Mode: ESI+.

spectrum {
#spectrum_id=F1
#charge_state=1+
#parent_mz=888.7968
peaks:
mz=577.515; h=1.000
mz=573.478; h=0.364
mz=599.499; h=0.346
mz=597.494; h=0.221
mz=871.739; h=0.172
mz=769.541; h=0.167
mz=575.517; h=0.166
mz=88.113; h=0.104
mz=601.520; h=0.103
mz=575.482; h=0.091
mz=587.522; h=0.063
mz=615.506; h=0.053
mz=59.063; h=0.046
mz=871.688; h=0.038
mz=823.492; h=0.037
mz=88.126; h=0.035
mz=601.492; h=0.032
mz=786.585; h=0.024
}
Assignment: Ion formula C56H106NO6+; adduct and structure open. Likely class: Glycerolipids. Estimated probability 0.94. RT = 10.0 min.
Peaks: 601.520 = C39H69O4+ | 587.522 = C35H71O6+ | 577.515 = C37H69O4+ | 573.478 = C36H63NO4+•

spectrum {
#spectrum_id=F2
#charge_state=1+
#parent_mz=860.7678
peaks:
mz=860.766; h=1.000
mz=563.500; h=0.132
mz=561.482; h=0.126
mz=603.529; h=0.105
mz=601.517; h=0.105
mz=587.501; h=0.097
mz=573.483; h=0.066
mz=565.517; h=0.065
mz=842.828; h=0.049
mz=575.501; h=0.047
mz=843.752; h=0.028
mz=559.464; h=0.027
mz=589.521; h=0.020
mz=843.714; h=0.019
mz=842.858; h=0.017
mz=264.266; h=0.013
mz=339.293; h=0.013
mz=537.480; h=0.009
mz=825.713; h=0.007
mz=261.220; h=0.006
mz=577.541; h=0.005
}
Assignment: Ion formula C54H102NO6+; adduct and structure open. Likely class: Glycerolipids. Estimated probability 1.00. RT = 10.4 min.
Peaks: 860.766 = C54H102NO6+ (precursor) | 601.517 = C39H69O4+ | 589.521 = C38H69O4+ | 587.501 = C38H67O4+ | 575.501 = C37H67O4+ | 565.517 = C36H69O4+ | 563.500 = C36H67O4+ | 559.464 = C35H61NO4+• | 261.220 = C18H29O+

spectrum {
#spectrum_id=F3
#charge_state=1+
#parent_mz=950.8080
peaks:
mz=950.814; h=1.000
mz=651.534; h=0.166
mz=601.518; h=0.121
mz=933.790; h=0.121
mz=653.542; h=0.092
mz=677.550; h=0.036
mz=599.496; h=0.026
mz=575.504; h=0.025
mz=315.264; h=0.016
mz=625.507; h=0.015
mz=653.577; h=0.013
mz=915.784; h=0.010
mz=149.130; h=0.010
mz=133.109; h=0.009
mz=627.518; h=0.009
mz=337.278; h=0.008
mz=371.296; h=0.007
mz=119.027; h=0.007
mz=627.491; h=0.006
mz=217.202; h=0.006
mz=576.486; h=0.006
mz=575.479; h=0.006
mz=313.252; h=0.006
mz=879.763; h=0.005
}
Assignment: Ion formula C61H108NO6+; adduct and structure open. Likely class: Glycerolipids. Estimated probability 0.99. RT = 10.4 min.
Peaks: 950.814 = C61H108NO6+ (precursor) | 933.790 = C61H105O6+ (NH3 lost) | 915.784 = C61H103O5+ (H2O + NH3 lost) | 677.550 = C45H73O4+ | 653.542 = C42H71NO4+• | 651.534 = C43H71O4+ | 601.518 = C39H69O4+ | 575.504 = C37H67O4+ | 371.296 = C25H39O2+

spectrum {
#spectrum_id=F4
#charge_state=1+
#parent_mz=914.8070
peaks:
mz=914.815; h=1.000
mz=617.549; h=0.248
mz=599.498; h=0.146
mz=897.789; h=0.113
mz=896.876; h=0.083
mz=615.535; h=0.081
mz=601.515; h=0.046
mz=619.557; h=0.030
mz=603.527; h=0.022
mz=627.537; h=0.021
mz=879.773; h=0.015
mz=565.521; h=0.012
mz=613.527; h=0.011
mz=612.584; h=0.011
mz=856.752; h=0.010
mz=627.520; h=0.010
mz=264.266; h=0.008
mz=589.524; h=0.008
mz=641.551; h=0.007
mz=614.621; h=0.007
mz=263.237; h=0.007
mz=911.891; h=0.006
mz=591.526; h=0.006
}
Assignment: Best ion formula, uncertain: C58H108NO6+. RT = 10.7 min.
Peaks: 914.815 = C58H108NO6+ (precursor) | 897.789 = C58H105O6+ (NH3 lost) | 627.537 = C41H71O4+ | 619.557 = C39H73NO4+• | 617.549 = C40H73O4+ | 615.535 = C40H71O4+ | 565.521 = C36H69O4+

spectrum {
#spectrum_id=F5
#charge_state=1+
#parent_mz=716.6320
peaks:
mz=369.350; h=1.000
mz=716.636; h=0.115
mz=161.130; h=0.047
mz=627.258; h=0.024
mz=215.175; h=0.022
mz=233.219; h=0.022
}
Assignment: Fragments are those of a cholesteryl ester. Mass fits CE 22:5, C49H78O2, as [M+NH4]+. RT = 10.8 min.
Peaks: 716.636 = C49H82NO2+ (precursor) | 369.350 = C27H45+

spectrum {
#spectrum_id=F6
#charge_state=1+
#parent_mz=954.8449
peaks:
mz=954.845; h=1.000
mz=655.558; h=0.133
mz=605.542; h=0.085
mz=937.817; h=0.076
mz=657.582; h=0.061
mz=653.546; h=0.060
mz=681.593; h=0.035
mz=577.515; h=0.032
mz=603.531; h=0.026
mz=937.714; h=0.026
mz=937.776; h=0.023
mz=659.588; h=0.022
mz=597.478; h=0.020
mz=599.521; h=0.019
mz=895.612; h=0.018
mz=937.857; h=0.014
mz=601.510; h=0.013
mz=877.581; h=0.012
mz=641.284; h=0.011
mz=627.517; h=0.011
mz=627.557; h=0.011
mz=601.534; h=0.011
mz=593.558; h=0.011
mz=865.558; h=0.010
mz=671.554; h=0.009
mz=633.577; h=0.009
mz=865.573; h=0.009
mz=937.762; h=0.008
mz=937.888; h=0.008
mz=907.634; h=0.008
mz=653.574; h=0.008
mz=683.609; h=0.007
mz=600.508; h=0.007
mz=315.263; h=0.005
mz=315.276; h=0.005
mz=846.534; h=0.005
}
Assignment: Ion formula C61H112NO6+; adduct and structure open. Likely class: Glycerolipids. Estimated probability 0.98. RT = 10.8 min.
Peaks: 954.845 = C61H112NO6+ (precursor) | 937.817 = C61H109O6+ (NH3 lost) | 659.588 = C42H77NO4+• | 657.582 = C43H77O4+ | 655.558 = C42H73NO4+• | 653.574 = C40H77O6+ | 653.546 = C43H73O4+ | 627.557 = C38H75O6+ | 605.542 = C38H71NO4+• | 601.510 = C38H67NO4+• | 599.521 = C36H71O6+ | 597.478 = C38H63NO4+•

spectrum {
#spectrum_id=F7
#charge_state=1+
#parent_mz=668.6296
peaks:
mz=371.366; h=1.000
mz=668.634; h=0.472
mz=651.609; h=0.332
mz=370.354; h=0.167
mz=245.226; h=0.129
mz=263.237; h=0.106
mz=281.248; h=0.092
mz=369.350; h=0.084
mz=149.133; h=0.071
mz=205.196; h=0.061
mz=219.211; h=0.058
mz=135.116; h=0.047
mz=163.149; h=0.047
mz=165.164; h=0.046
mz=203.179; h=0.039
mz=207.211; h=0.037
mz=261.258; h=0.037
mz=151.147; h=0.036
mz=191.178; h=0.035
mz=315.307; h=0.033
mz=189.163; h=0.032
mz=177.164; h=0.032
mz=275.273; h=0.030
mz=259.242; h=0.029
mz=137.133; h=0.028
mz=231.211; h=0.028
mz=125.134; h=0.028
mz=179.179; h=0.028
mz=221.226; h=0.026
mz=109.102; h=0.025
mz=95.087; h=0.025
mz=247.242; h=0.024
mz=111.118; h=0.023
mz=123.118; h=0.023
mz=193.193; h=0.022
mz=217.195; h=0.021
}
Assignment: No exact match. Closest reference: CE 18:2 ([M+NH4]+ 666.6184), shifted by +2.0157 (+H2). So [M+NH4]+ of C45H78O2. The link is tentative. RT = 10.9 min.
Peaks: 668.634 = C45H82NO2+ (precursor) | 371.366 = C27H47+ | 369.350 = C27H45+ | 261.258 = C19H33+ | 259.242 = C19H31+ | 247.242 = C18H31+ | 245.226 = C18H29+ | 231.211 = C17H27+ | 221.226 = C16H29+ | 219.211 = C16H27+ | 217.195 = C16H25+ | 205.196 = C15H25+ | 203.179 = C15H23+ | 189.163 = C14H21+ | 179.179 = C13H23+ | 177.164 = C13H21+ | 165.164 = C12H21+ | 163.149 = C12H19+ | 151.147 = C11H19+ | 149.133 = C11H17+ | 137.133 = C10H17+ | 135.116 = C10H15+ | 125.134 = C9H17+ | 123.118 = C9H15+ | 111.118 = C8H15+ | 109.102 = C8H13+

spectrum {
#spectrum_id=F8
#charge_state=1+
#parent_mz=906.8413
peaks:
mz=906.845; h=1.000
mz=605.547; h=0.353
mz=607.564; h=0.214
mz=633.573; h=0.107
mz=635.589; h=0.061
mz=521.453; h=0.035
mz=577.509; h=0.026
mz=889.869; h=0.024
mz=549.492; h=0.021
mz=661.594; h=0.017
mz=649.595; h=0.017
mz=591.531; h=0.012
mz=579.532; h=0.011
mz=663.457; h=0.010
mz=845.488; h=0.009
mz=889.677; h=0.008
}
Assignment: Ion formula C57H112NO6+; adduct and structure open. Likely class: Glycerolipids. Estimated probability 1.00. RT = 11.1 min.
Peaks: 906.845 = C57H112NO6+ (precursor) | 633.573 = C40H75NO4+• | 607.564 = C39H75O4+ | 605.547 = C39H73O4+ | 549.492 = C35H65O4+

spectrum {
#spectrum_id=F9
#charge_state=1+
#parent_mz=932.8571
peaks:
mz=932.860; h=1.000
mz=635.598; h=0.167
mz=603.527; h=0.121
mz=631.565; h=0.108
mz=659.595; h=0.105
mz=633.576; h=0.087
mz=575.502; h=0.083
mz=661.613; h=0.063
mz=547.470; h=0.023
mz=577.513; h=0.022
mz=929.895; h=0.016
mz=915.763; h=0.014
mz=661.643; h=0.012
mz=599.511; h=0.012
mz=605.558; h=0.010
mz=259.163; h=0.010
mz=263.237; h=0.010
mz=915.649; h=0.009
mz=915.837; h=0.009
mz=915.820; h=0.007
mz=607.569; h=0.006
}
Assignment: Ion formula C59H114NO6+; adduct and structure open. Likely class: Glycerolipids. Estimated probability 1.00. RT = 11.2 min.
Peaks: 932.860 = C59H114NO6+ (precursor) | 915.837 = C59H111O6+ (NH3 lost) | 661.613 = C43H81O4+ | 659.595 = C43H79O4+ | 635.598 = C41H79O4+ | 631.565 = C41H75O4+ | 603.527 = C38H69NO4+• | 575.502 = C37H67O4+ | 547.470 = C35H63O4+ | 263.237 = C18H31O+

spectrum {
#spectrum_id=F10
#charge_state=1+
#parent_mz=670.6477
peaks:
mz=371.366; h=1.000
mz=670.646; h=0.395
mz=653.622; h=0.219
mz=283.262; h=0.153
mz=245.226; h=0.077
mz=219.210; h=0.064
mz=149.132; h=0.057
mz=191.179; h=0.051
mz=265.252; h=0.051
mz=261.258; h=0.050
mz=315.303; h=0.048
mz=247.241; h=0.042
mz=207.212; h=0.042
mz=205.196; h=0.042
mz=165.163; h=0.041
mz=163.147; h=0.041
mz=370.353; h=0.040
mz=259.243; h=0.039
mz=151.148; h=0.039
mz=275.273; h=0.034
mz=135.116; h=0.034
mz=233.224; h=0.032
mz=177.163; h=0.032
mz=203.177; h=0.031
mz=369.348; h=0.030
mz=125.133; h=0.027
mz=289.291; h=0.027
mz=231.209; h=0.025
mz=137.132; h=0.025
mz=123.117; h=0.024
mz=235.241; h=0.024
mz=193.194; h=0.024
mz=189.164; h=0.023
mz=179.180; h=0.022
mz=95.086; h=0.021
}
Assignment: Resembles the [M+NH4]+ spectrum of CE 18:1 (m/z 668.6340); the precursor differs by +H2. Formula C45H80O2, [M+NH4]+. Most simply two more hydrogens (a reduced form), position undetermined. Treat the relationship as a lead only. RT = 11.2 min.
Peaks: 670.646 = C45H84NO2+ (precursor) | 371.366 = C27H47+ | 289.291 = C21H37+ | 275.273 = C20H35+ | 261.258 = C19H33+ | 259.243 = C19H31+ | 247.241 = C18H31+ | 245.226 = C18H29+ | 235.241 = C17H31+ | 231.209 = C17H27+ | 219.210 = C16H27+ | 207.212 = C15H27+ | 205.196 = C15H25+ | 193.194 = C14H25+ | 191.179 = C14H23+ | 189.164 = C14H21+ | 179.180 = C13H23+ | 177.163 = C13H21+ | 165.163 = C12H21+ | 163.147 = C12H19+ | 151.148 = C11H19+ | 149.132 = C11H17+ | 137.132 = C10H17+ | 135.116 = C10H15+ | 125.133 = C9H17+ | 123.117 = C9H15+ | 95.086 = C7H11+

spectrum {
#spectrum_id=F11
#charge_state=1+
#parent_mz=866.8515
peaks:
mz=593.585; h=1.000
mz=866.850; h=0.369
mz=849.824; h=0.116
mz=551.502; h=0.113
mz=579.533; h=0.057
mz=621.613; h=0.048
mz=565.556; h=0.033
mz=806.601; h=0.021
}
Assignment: Best ion formula, uncertain: C55H112NO5+. RT = 11.5 min.
Peaks: 866.850 = C55H112NO5+ (precursor) | 849.824 = C55H109O5+ (NH3 lost) | 593.585 = C39H77O3+

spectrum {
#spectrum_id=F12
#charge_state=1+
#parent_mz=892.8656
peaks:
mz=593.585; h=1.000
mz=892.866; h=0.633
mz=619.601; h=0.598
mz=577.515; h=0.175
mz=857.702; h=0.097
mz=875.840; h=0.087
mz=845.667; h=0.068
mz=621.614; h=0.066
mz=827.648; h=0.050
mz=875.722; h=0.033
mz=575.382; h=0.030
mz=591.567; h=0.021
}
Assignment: Best ion formula, uncertain: C57H114NO5+. RT = 11.5 min.
Peaks: 892.866 = C57H114NO5+ (precursor) | 875.840 = C57H111O5+ (NH3 lost) | 619.601 = C41H79O3+ | 593.585 = C39H77O3+

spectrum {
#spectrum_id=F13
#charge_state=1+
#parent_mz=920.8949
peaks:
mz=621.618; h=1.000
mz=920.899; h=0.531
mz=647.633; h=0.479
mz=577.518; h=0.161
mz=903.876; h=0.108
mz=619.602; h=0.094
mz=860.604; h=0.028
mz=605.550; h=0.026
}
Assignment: Best ion formula, uncertain: C59H118NO5+. RT = 11.9 min.
Peaks: 920.899 = C59H118NO5+ (precursor) | 903.876 = C59H115O5+ (NH3 lost) | 647.633 = C43H83O3+ | 621.618 = C41H81O3+ | 619.602 = C41H79O3+

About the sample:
Run type: pooled QC
Dataset: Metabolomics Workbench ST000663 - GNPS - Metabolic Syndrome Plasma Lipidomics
